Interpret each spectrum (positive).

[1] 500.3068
strong (>30%): 201.1120 [C10H17O4+] 89.0597 [C4H9O2+]
medium (5-30%): 289.1639 245.1382 [C12H21O5+] 243.1047 202.1154 183.1016 [C10H15O3+] 161.1325 [C12H17+] 142.9386 133.1010 133.0859 119.0856 [C9H11+] 87.0441 [C4H7O2+] 83.0856 [C6H11+]
weak (<5%): 465.2697 [C22H41O10+ (H2O + NH3 lost)] 333.1905 177.1127 144.9338 111.0806 105.0697 [C8H9+] 93.0699 [C7H9+] 73.0286 [C3H5O2+]
Call: C22H46NO11+; most likely C22H42O11 as [M+NH4]+. No structure assigned. Confidence 0.93. RT 3.7 min.

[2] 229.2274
strong (>30%): 229.2272 [C13H29N2O+ (precursor)] 212.2007 [C13H26NO+ (NH3 lost)] 86.0965 [C5H12N+]
medium (5-30%): 170.1538 [C10H20NO+ (C3H9N lost)] 127.1115 [C8H15O+] 116.0705 114.1276 [C7H16N+] 109.1012 [C8H13+] 103.1229 [C5H15N2+] 93.0698 [C7H9+] 81.0700 [C6H9+] 69.0702 [C5H9+] 67.0545 [C5H7+] 57.0703 [C4H9+]
weak (<5%): 212.1647 124.0756 121.0647 98.0603 [C5H8NO+] 97.1010 [C7H13+] 95.0855 [C7H11+] 84.0807 [C5H10N+] 70.0652
Call: C13H29N2O+; most likely C13H28N2O as [M+H]+. No structure assigned. Confidence 0.94. RT 3.7 min.

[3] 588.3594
strong (>30%): 201.1119 [C10H17O4+] 89.0597 [C4H9O2+]
medium (5-30%): 333.1905 289.1639 [C14H25O6+] 245.1378 [C12H21O5+] 177.1122 [C8H17O4+] 133.0858 87.0440 [C4H7O2+] 83.0856 [C6H11+] 73.0286 [C3H5O2+]
weak (<5%): 468.2120 447.3456 202.1154 199.1321 [C11H19O3+] 183.1013 [C10H15O3+] 175.0964 111.0804 99.0441 95.0853 79.0543 73.0650 55.0547
Call: C26H54NO13+; most likely C26H50O13 as [M+NH4]+. No structure assigned. Class: Fatty Acyls. Confidence 0.97. RT 3.8 min.
Ranked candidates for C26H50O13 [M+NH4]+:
O=C(CCCCCCC(=O)OCCOCCOCCOCCOCCO)OCCOCCOCCOCCO (in silico), p=0.19
other, p=0.81

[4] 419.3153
strong (>30%): 401.3048 [C26H41O3+ (H2O lost)] 145.0857 [C7H13O3+] 81.0699
medium (5-30%): 419.3138 [C26H43O4+ (precursor)] 383.2947 [C26H39O2+ (2 H2O lost)] 365.2833 253.1948 227.1794 [C17H23+] 213.1636 [C16H21+] 161.1324 [C12H17+] 159.1166 [C12H15+] 147.1167 [C11H15+] 145.1009 [C11H13+] 135.1167 [C10H15+] 133.1010 121.1010 [C9H13+] 119.0854 [C9H11+] 107.0854 [C8H11+] 105.0697 [C8H9+] 95.0854 [C7H11+] 93.0698 [C7H9+] 89.0596
Call: Level 3: related to the [M+H-2H2O]+ ion of Varanic acid, CC(CCC(O)C(C)C(=O)O)C1CCC2C3C(O)CC4CC(O)CCC4(C)C3CC(O)C12C, with -C (-12.0000 Da). That gives C26H43O4+. The formula is firmer than the structure. RT 3.8 min.

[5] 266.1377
strong (>30%): 266.1381 [C14H20NO4+ (precursor)] 180.1018 [C10H14NO2+ (C4H6O2 lost)]
medium (5-30%): 248.1279 [C14H18NO3+ (H2O lost)] 220.1331 [C13H18NO2+ (CH2O2 lost)] 120.0807 [C8H10N+]
weak (<5%): 255.1429 246.1370 181.1051 179.0939 162.0912 [C10H12NO+] 160.1113 134.0962 121.0887 87.0440 [C4H7O2+] 86.0964 85.0284 [C4H5O2+]
Call: Tentative composition C14H20NO4+. Confidence 0.76. RT 3.9 min.

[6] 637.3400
strong (>30%): 637.3398 [C28H54NaO14+ (precursor)] 133.0858 89.0597 [C4H9O2+]
medium (5-30%): 447.3475 293.1491 180.1016 177.1119 [C8H17O4+] 131.0856 [C10H11+] 105.0697 [C8H9+] 97.0647 [C6H9O+] 95.0489 [C6H7O+] 93.0697 [C7H9+] 87.0441 [C4H7O2+] 83.0489 [C5H7O+] 81.0698 [C6H9+] 81.0334 [C5H5O+] 79.0543 [C6H7+] 73.0286 [C3H5O2+] 71.0493 [C4H7O+] 67.0545 [C5H7+] 55.0547 [C4H7+]
weak (<5%): 99.0439 [C5H7O2+]
Call: C28H54NaO14+; most likely C28H54O14 as [M+Na]+. No structure assigned. Another ion of the same compound would help confirm this. Confidence 0.92. RT 3.9 min.

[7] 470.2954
strong (>30%): 215.1278 [C11H19O4+]
medium (5-30%): 435.2588 [C21H39O9+ (H2O + NH3 lost)] 303.1794 259.1534 216.1313 133.0858 125.0959 [C8H13O+] 89.0597 [C4H9O2+] 87.0440 [C4H7O2+]
weak (<5%): 397.3102 347.2057 253.1941 177.1125 147.1165 109.1012 107.0854 103.0390 97.1011 [C7H13+] 93.0698 81.0699 80.0544 73.0286 [C3H5O2+]
Call: C21H44NO10+; most likely C21H40O10 as [M+NH4]+. No structure assigned. Confidence 0.92. RT 3.9 min.
Ranked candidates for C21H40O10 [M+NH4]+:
O=C(O)CCCCCCCC(=O)OCCOCCOCCOCCOCCOCCO (in silico), p=0.19
other, p=0.81

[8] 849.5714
strong (>30%): 371.2580 [C24H35O3+] 353.2475 [C24H33O2+]
medium (5-30%): 389.2685 [C24H37O4+] 372.2612 354.2513 335.2365 [C24H31O+] 317.2262 [C24H29+] 159.1168 [C12H15+] 157.1010 [C12H13+] 145.1011 [C11H13+] 131.0854 [C10H11+] 121.1011 [C9H13+] 121.0647 [C8H9O+] 105.0698 [C8H9+] 95.0855 [C7H11+] 95.0491 [C6H7O+] 93.0699 [C7H9+] 91.0541 [C7H7+] 83.0492 [C5H7O+] 81.0700 [C6H9+] 81.0335 [C5H5O+] 79.0543 [C6H7+]
Call: Ion formula C48H81O12+; adduct and structure open. Class: Steroids and steroid derivatives. Confidence 1.00. RT 4.0 min.
Ranked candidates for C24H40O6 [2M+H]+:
CC(CCC(=O)O)C1CCC2C3C(O)C(O)C4CC(O)CCC4(C)C3CC(O)C12C, p=0.30
1beta-Hydroxycholic acid, CC(CCC(=O)O)C1CCC2C3C(O)CC4CC(O)CC(O)C4(C)C3CC(O)C12C, p=0.07
2b-Hydroxycholate, CC(CCC(=O)O)C1CCC2C3C(O)CC4CC(O)C(O)CC4(C)C3CC(O)C12C, p=0.06
CC(CCC(=O)O)C1CCC2C3C(O)CC4(O)CC(O)CCC4(C)C3CC(O)C12C, p=0.04
other, p=0.53

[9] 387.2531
strong (>30%): 387.2531 [C24H35O4+ (precursor)] 369.2424 [C24H33O3+ (H2O lost)] 351.2319 [C24H31O2+ (2 H2O lost)] 333.2209 [C24H29O+ (3 H2O lost)] 213.1637 [C16H21+] 209.1325 [C16H17+]
medium (5-30%): 315.2106 287.2002 286.1921 273.1857 227.1431 [C16H19O+] 187.1118 [C13H15O+] 173.1323 [C13H17+] 173.0962 [C12H13O+] 171.1142 159.1144 157.0988 147.1144 145.0988 133.0987 99.0419 93.0678
Call: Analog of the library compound (CC(CCC(=O)O)C1CCC2C3CC(=O)C4CC(=O)CCC4(C)C3CCC12C); mass difference -2.0157, -H2. Formula C24H34O4, [M+H]+. The formula is firmer than the structure. RT 4.1 min.

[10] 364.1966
strong (>30%): 227.1277 [C12H19O4+] 167.1066 [C10H15O2+] 149.0960 [C10H13O+] 107.0855 [C8H11+]
medium (5-30%): 215.1275 [C11H19O4+] 185.1158 180.1015 [C10H14NO2+] 148.0753 131.0852 [C10H11+] 124.0757 121.1011 [C9H13+] 115.0753 [C6H11O2+] 105.0698 [C8H9+] 101.0596 [C5H9O2+] 95.0853 [C7H11+] 93.0698 [C7H9+] 81.0700 [C6H9+] 79.0543 [C6H7+] 55.0546 [C4H7+]
weak (<5%): 109.1008 89.0595 [C4H9O2+] 85.0283
Call: C16H30NO8+; most likely C16H26O8 as [M+NH4]+. No structure assigned. Class: Carboxylic acids and derivatives. Confidence 0.98. RT 4.2 min.

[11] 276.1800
strong (>30%): 139.1116 [C9H15O+] 121.1011 [C9H13+] 81.0699 [C6H9+]
medium (5-30%): 257.9676 243.1234 241.1271 234.9514 234.1181 232.1218 225.1132 199.1327 [C11H19O3+ (C2H7NO2 lost)] 140.1149 95.0854 [C7H11+] 93.0698 [C7H9+] 87.0441 [C4H7O2+] 57.0339 [C3H5O+]
weak (<5%): 224.1334 223.1164 97.1012 97.0647 83.0492 79.0544
Call: C13H26NO5+; most likely C13H22O5 as [M+NH4]+. No structure assigned. Confidence 0.96. RT 4.2 min.

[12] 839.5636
strong (>30%): 431.2768 [C24H40NaO5+]
medium (5-30%): 432.2805 131.0855 [C10H11+] 105.0698 [C8H9+] 95.0491 [C6H7O+] 93.0699 [C7H9+] 91.0542 [C7H7+] 83.0492 [C5H7O+] 81.0700 [C6H9+] 81.0336 [C5H5O+] 79.0544 [C6H7+]
weak (<5%): 149.0962 129.0700 123.0804 119.0855 117.0697 107.0855 107.0491 [C7H7O+] 97.0647 [C6H9O+] 95.0855 [C7H11+] 67.0545 [C5H7+] 55.0547
Call: Ion formula C48H80NaO10+; adduct and structure open. Confidence 0.98. RT 4.3 min.

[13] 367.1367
strong (>30%): 367.1354 [C16H24NaO8+ (precursor)] 307.1145 [C14H20NaO6+ (C2H4O2 lost)] 143.1067 [C8H15O2+]
medium (5-30%): 307.1506 281.2224 247.0940 [C12H16NaO4+] 239.2117 215.1276 [C11H19O4+] 155.1066 [C9H15O2+] 123.0804 [C8H11O+] 105.0698 [C8H9+] 95.0856 [C7H11+] 81.0700 [C6H9+] 72.0810
weak (<5%): 183.1013 [C10H15O3+] 166.0862 147.1171 141.0908 [C8H13O2+] 124.0757 89.0595 79.0542 [C6H7+] 67.0545
Call: C16H24NaO8+; most likely C16H24O8 as [M+Na]+. No structure assigned. Confidence 0.94. RT 4.3 min.
Ranked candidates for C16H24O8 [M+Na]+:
CC(=O)OC1C(C)C(C)C(OC(C)=O)C(OC(C)=O)C1OC(C)=O, p=0.25
[(2R,3S)-2,3,5-triacetyloxyoct-7-enyl] acetate, C=CCC(CC(OC(C)=O)C(COC(C)=O)OC(C)=O)OC(C)=O, p=0.06
(2,3,4-triacetyloxy-5-methylcyclohexyl)methyl acetate, CC(=O)OCC1CC(C)C(OC(C)=O)C(OC(C)=O)C1OC(C)=O, p=0.05
[(1R,2S,5R,6S)-2,5,6-triacetyloxycyclooctyl] acetate, CC(=O)OC1CCC(OC(C)=O)C(OC(C)=O)CCC1OC(C)=O, p=0.04
other, p=0.60

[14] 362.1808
strong (>30%): 123.0803 [C8H11O+]
medium (5-30%): 183.1015 [C10H15O3+] 165.0909 [C10H13O2+] 147.1169 [C11H15+] 141.0907 [C8H13O2+] 105.0698 [C8H9+] 95.0853 [C7H11+] 95.0491 [C6H7O+] 81.0700 [C6H9+]
weak (<5%): 301.1530 165.1270 124.0838 124.0755 121.1012 119.0856 107.0854 93.0698 91.0540 85.0648 83.0490 79.0544 [C6H7+] 67.0545
Call: C16H28NO8+; most likely C16H24O8 as [M+NH4]+. No structure assigned. Class: Carboxylic acids and derivatives. Confidence 0.99. RT 4.4 min.

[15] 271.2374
strong (>30%): 271.2374 [C15H31N2O2+ (precursor)] 145.1334 [C7H17N2O+] 128.1068 [C7H14NO+] 86.0964 [C5H12N+]
medium (5-30%): 229.2272 [C13H29N2O+ (C2H2O lost)] 212.2006 [C13H26NO+ (C2H5NO lost)] 151.1116 109.1011 [C8H13+] 107.0854 [C8H11+] 93.0698 [C7H9+] 67.0545 [C5H7+] 57.0703 [C4H9+]
weak (<5%): 240.1194 231.1137 146.1370 133.1011 127.1118 95.0490 81.0700 [C6H9+] 79.0543 72.0446 [C3H6NO+] 69.0701 [C5H9+]
Call: C15H31N2O2+; most likely C15H30N2O2 as [M+H]+. No structure assigned. Confidence 0.95. RT 4.4 min.
Ranked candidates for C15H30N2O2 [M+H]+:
CCCCCCCC(=O)NCCCCCNC(C)=O (in silico), p=0.22
other, p=0.78

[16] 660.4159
strong (>30%): 229.1433 [C12H21O4+] 89.0597 [C4H9O2+]
medium (5-30%): 317.1953 [C16H29O6+] 273.1690 [C14H25O5+] 230.1466 177.1120 [C8H17O4+] 139.1116 [C9H15O+] 133.0858 121.1011 [C9H13+] 87.0441 [C4H7O2+] 73.0286 [C3H5O2+]
weak (<5%): 361.2216 211.1328 124.0808 102.0674 93.0698 81.0699 80.0545 73.0650
Call: C30H62NO14+; most likely C30H58O14 as [M+NH4]+. No structure assigned. Confidence 0.97. RT 4.4 min.
Ranked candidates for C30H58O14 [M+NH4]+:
O=C(CCCCCCCCC(=O)OCCOCCOCCOCCOCCO)OCCOCCOCCOCCOCCO (in silico), p=0.11
O=C(O)CCCCCCCCC(=O)OCCOCCOCCOCCOCCOCCOCCOCCOCCOCCO (in silico), p=0.05
other, p=0.84

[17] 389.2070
strong (>30%): 301.1538 [C17H21N2O3+ (C4H8O2 lost)]
medium (5-30%): 389.2070 [C21H29N2O5+ (precursor)] 353.1858 [C21H25N2O3+ (2 H2O lost)] 302.1594 273.1592 [C16H21N2O2+]
weak (<5%): 371.1967 287.1382 243.1489 89.0597
Call: Tentative composition C21H29N2O5+. Confidence 0.54. RT 4.4 min.

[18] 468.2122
strong (>30%): 468.2116 [C25H30N3O6+ (precursor)] 408.1918 [C23H26N3O4+ (C2H4O2 lost)] 143.1066 [C8H15O2+]
medium (5-30%): 450.2021 [C25H28N3O5+ (H2O lost)] 409.1955 390.1815 [C23H24N3O3+ (C2H6O3 lost)] 344.1721 343.1291 [C18H19N2O5+] 331.1279 [C17H19N2O5+] 299.1380 [C17H19N2O3+] 288.1447 [C13H22NO6+] 287.1382 [C16H19N2O3+] 272.1143 271.1070 [C15H15N2O3+] 237.0759 [C12H13O5+] 227.1179 [C14H15N2O+] 213.1483 [C12H21O3+] 133.0859 109.1013 [C8H13+] 95.0855 [C7H11+] 89.0597 81.0699 [C6H9+]
Call: C25H30N3O6+; most likely C25H29N3O6 as [M+H]+. No structure assigned. Class: Tetrapyrroles and derivatives. Confidence 0.98. RT 4.4 min.

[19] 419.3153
strong (>30%): 401.3047 383.2944 [C26H39O2+ (2 H2O lost)] 365.2838 [C26H37O+ (3 H2O lost)] 347.2732 [C26H35+ (H8O4 lost)] 283.2050 251.1790 239.1793 225.1638 [C17H21+] 187.1479 [C14H19+] 183.1168 [C14H15+] 169.1009 [C13H13+] 159.1167 [C12H15+] 145.1010 [C11H13+] 143.0854 [C11H11+] 133.1011 109.1012 [C8H13+] 107.0854 [C8H11+] 95.0854 [C7H11+] 93.0698 [C7H9+]
medium (5-30%): 197.1322 [C15H17+] 135.1167 [C10H15+] 121.1011 [C9H13+]
Call: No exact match. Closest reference: 5beta-Bufol, CC(CCCC(C)(O)CO)C1CCC2C3C(O)CC4CC(O)CCC4(C)C3CC(O)C12C ([M+H-H2O]+ 435.3469), shifted by -16.0313 (-CH4). Ion formula C26H43O4+. Treat the relationship as a lead only. RT 4.5 min.

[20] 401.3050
strong (>30%): 401.3045 [C26H41O3+ (precursor)] 383.2942 [C26H39O2+ (H2O lost)] 365.2838 [C26H37O+ (2 H2O lost)] 347.2735 [C26H35+ (3 H2O lost)] 283.2054 [C20H27O+] 251.1789 239.1793 [C18H23+] 187.1481 [C14H19+] 169.1010 [C13H13+] 159.1166 [C12H15+] 145.1011 [C11H13+] 107.0855 [C8H11+] 95.0855 [C7H11+] 81.0700
medium (5-30%): 225.1640 [C17H21+] 147.1168 [C11H15+] 143.0854 [C11H11+] 135.1168 [C10H15+] 133.1012 121.1012 [C9H13+] 109.1012 [C8H13+] 93.0698 [C7H9+]
Call: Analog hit: 5beta-Bufol | CC(CCCC(C)(O)CO)C1CCC2C3C(O)CC4CC(O)CCC4(C)C3CC(O)C12C | [M+H-2H2O]+ | delta -16.0313 | -CH4. That gives C26H41O3+. The formula is firmer than the structure. Possibly an in-source product of scan 19. RT 4.5 min.

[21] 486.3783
strong (>30%): 433.3309 [C27H45O4+ (2 H2O + NH3 lost)] 415.3204 [C27H43O3+ (H9NO3 lost)] 397.3098 [C27H41O2+ (H11NO4 lost)]
medium (5-30%): 481.2469 463.2359 416.3238 379.2995 339.2683 [C24H35O+] 321.2581 253.1947 [C19H25+] 227.1793 [C17H23+] 213.1637 [C16H21+] 159.1167 [C12H15+] 159.1015 [C8H15O3+] 145.1011 [C11H13+] 143.1066 [C8H15O2+] 141.0908 [C8H13O2+] 109.1011 [C8H13+] 107.0855 [C8H11+] 95.0855 [C7H11+] 89.0596 81.0700 [C6H9+]
Call: C27H52NO6+; most likely C27H48O6 as [M+NH4]+. No structure assigned. Class: Steroids and steroid derivatives. Confidence 0.90. RT 4.6 min.

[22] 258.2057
strong (>30%): 258.2060 [C14H28NO3+ (precursor)] 198.1850 [C12H24NO+ (C2H4O2 lost)] 142.1590 [C9H20N+] 116.0705 [C5H10NO2+]
medium (5-30%): 240.1956 [C14H26NO2+ (H2O lost)] 234.9515 180.1746 [C12H22N+ (C2H6O3 lost)] 168.1745 [C11H22N+ (C3H6O3 lost)] 139.1117 [C9H15O+] 118.0861 [C5H12NO2+] 117.0545 [C5H9O3+] 100.0756 [C5H10NO+] 99.0440 [C5H7O2+] 98.0599 [C5H8NO+] 93.0698 [C7H9+] 83.0856 [C6H11+] 70.0654 [C4H8N+] 69.0701 [C5H9+]
weak (<5%): 230.2111 [C13H28NO2+ (CO lost)] 82.0652 [C5H8N+] 81.0699 [C6H9+] 72.0446 [C3H6NO+]
Call: Ion formula C14H28NO3+; adduct and structure open. Confidence 0.97. RT 4.6 min.

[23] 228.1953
strong (>30%): 175.1481 [C13H19+ (2 H2O + NH3 lost)] 125.0960 [C8H13O+] 109.1011 [C8H13+] 107.0855 [C8H11+] 95.0855 [C7H11+] 83.0856 [C6H11+] 81.0700 [C6H9+] 79.0543 [C6H7+] 69.0702 [C5H9+] 67.0545 [C5H7+]
medium (5-30%): 210.1126 193.1588 [C13H21O+ (H2O + NH3 lost)] 134.9961 133.1011 126.0994 119.0855 [C9H11+] 116.9858 105.0699 [C8H9+] 97.1011 [C7H13+] 93.0698 [C7H9+] 91.0542 [C7H7+] 55.0546 [C4H7+]
Call: Ion formula C13H26NO2+; adduct and structure open. Confidence 0.98. RT 4.7 min.

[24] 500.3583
strong (>30%): 429.2998 [C27H41O4+ (H9NO3 lost)]
medium (5-30%): 447.3088 [C27H43O5+ (2 H2O + NH3 lost)] 430.3029 383.2940 241.1948 [C18H25+] 227.1804 213.1638 [C16H21+] 159.1167 [C12H15+] 157.1222 145.1011 [C11H13+] 135.0907 133.0859 119.0856 [C9H11+] 107.0854 [C8H11+] 95.0855 [C7H11+] 93.0698 [C7H9+] 89.0597 81.0700 [C6H9+]
weak (<5%): 255.2107 [C19H27+] 161.1325 [C12H17+] 147.1168 [C11H15+] 135.1165 [C10H15+]
Call: Level 3: related to the [M+NH4]+ ion of trihydroxycholestanoic acid, CC(CCCC(C)C1CCC2C3C(O)CC4CC(O)CCC4(C)C3CC(O)C12C)C(=O)O, with +O2 (+31.9898 Da). Formula C27H46O7, [M+NH4]+. Reads as two more oxygens. Treat the relationship as a lead only. RT 4.8 min.

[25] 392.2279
strong (>30%): 255.1588 [C14H23O4+] 195.1378 [C12H19O2+] 177.1273 [C12H17O+] 159.1168 [C12H15+] 149.1324 [C11H17+] 149.0233 [C8H5O3+] 135.1167 [C10H15+] 95.0854 [C7H11+] 93.0698 [C7H9+] 81.0700 [C6H9+]
medium (5-30%): 356.2681 355.2633 150.0268 133.1012 126.0912 124.0757 121.1012 [C9H13+] 113.0598 [C6H9O2+] 109.1011 [C8H13+] 107.0854 [C8H11+] 71.0858 [C5H11+] 67.0544 [C5H7+]
Call: C18H34NO8+; most likely C18H30O8 as [M+NH4]+. No structure assigned. Class: Carboxylic acids and derivatives. Confidence 0.98. RT 4.8 min.

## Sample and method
Organism or sample type: Homo sapiens
Mass spectrometer: Q Exactive
Study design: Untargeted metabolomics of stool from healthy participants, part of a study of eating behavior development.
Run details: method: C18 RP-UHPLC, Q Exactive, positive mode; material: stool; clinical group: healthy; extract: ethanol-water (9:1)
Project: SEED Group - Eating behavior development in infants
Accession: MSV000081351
